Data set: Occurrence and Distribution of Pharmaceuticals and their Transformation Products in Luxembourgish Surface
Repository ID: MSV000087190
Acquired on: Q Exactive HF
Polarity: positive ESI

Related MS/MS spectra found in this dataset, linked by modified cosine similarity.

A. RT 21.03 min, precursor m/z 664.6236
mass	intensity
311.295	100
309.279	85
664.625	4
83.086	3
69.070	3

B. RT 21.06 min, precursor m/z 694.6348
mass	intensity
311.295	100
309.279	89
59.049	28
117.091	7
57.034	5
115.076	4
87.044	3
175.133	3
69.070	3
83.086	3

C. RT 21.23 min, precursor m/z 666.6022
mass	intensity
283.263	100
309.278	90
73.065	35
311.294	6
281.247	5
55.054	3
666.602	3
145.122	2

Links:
B vs C: delta m/z 28.033, +C2H4
B vs A: delta m/z 30.011, +CH2O

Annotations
C: C41H80NO5+; most likely C41H76O5 as [M+NH4]+. No structure assigned. (p = 0.94)
B: Best ion formula, uncertain: C43H84NO5+.
A: The ion is C42H82NO4+. (p = 0.98)
